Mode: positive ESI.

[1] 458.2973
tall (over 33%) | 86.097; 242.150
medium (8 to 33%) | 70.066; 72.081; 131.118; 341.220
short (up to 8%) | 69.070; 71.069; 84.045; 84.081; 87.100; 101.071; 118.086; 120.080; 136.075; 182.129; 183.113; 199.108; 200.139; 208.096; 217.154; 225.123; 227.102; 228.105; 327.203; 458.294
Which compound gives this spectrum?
Fragment formulas: 242.150 C11H20N3O3+, 86.097 C5H12N+, 70.066 C4H8N+. Likely formula C21H39N5O6 ([M+H]+, ion C21H40N5O6+). Class: Polypeptides. Estimated probability 0.98. Elutes at 1.3 min.
Chance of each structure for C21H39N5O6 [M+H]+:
  6% CCC(C)C(N)C(=O)NC(CCC(N)=O)C(=O)NC(C(=O)NC(C(=O)O)C(C)C)C(C)C (in silico)
  4% CC(C)CC(N)C(=O)NC(CCC(N)=O)C(=O)NC(C(=O)NC(C(=O)O)C(C)C)C(C)C (in silico)
  90% none of these

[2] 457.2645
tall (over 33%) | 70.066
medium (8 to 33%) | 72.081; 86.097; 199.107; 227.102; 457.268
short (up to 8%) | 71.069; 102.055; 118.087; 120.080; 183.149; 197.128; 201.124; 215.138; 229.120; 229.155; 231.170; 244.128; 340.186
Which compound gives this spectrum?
Assigned ions: 227.102 C10H15N2O4+, 199.107 C9H15N2O3+, 86.097 C5H12N+, 70.066 C4H8N+. Likely formula C21H36N4O7 ([M+H]+, ion C21H37N4O7+). Estimated probability 0.98. Elutes at 1.3 min.

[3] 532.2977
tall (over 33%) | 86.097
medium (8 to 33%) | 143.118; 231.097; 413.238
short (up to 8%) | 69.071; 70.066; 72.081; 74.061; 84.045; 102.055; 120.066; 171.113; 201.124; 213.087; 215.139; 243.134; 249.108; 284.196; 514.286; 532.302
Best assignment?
Fragments: 231.097 C9H15N2O5+, 143.118 C7H15N2O+, 86.097 C5H12N+. Likely formula C23H41N5O9 ([M+H]+, ion C23H42N5O9+). Estimated probability 1.00. Elutes at 1.3 min.

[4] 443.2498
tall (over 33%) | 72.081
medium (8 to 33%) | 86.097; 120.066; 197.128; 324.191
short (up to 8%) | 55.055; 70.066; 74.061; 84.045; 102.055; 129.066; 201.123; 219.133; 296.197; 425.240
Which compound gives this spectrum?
Fragment formulas: 324.191 C16H26N3O4+, 86.097 C5H12N+, 72.081 C4H10N+. Likely formula C20H34N4O7 ([M+H]+, ion C20H35N4O7+). Estimated probability 0.90. Elutes at 1.3 min.
Chance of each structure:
  17% CCC(C)C(NC(=O)C1CCC(=O)N1)C(=O)NC(C(=O)NC(C(=O)O)C(C)O)C(C)C as [M+H]+ (in silico)
  3% CCC(C)C(NC(=O)C(N)CCC(=O)O)C(=O)NC(C(=O)NC(C(=O)O)C(C)O)C(C)C as [M+H-H2O]+ (in silico)
  80% none of these

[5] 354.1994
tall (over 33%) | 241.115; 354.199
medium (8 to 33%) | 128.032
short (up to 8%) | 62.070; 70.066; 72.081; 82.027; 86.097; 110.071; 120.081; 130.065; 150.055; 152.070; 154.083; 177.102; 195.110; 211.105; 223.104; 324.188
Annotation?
Main product ions: 241.115 C9H18N2NaO4+, 211.105 C8H16N2NaO3+, 154.083 C6H13NNaO2+, 128.032 C3H7NNaO3+, 86.097 C5H12N+, 70.066 C4H8N+. Likely formula C15H29N3O5 ([M+Na]+, ion C15H29N3NaO5+). Estimated probability 0.93. Elutes at 1.3 min.
Chance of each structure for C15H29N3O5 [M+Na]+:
  12% Ile-Ser-Ile, CCC(C)C(N)C(=O)NC(CO)C(=O)NC(C(=O)O)C(C)CC
  88% none of these

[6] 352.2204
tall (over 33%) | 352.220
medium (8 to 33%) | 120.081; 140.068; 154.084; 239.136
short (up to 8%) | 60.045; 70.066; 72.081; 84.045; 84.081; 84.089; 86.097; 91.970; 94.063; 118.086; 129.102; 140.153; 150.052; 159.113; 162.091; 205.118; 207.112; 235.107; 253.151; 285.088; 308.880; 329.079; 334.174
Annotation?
Peaks explained: 239.136 C10H20N2NaO3+, 154.084 C6H13NNaO2+, 120.081 C8H10N+. Likely formula C16H31N3O4 ([M+Na]+, ion C16H31N3NaO4+). Estimated probability 0.94. Elutes at 1.3 min.

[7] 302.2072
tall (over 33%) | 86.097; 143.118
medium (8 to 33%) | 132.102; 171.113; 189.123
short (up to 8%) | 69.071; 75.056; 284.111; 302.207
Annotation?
Peaks explained: 143.118 C7H15N2O+, 86.097 C5H12N+. Likely formula C14H27N3O4 ([M+H]+, ion C14H28N3O4+). Estimated probability 0.98. Elutes at 1.3 min.
Chance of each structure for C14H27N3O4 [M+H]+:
  13% CC(C)CC(N)C(=O)NCC(=O)NC(CC(C)C)C(=O)O
  8% Leu-Gly-Ile, CCC(C)C(NC(=O)CNC(=O)C(N)CC(C)C)C(=O)O
  7% Ile-Gly-Leu, CCC(C)C(N)C(=O)NCC(=O)NC(CC(C)C)C(=O)O
  5% Ile-Gly-Ile, CCC(C)C(N)C(=O)NCC(=O)NC(C(=O)O)C(C)CC
  67% none of these

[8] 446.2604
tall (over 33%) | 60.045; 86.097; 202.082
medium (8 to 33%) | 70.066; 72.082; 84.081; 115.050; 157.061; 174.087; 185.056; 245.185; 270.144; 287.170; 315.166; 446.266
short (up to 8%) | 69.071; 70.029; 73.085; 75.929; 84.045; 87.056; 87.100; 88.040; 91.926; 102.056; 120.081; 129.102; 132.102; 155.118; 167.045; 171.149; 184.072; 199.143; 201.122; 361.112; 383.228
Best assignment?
Fragments: 202.082 C7H12N3O4+, 86.097 C5H12N+. Likely formula C19H35N5O7 ([M+H]+, ion C19H36N5O7+). Estimated probability 0.99. Elutes at 1.3 min.

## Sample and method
Organism or sample type: Solanum tuberosum
MS platform: Orbitrap
Material: tuber skin (periderm)
Extract: methanol with 1% acetic acid
Tags: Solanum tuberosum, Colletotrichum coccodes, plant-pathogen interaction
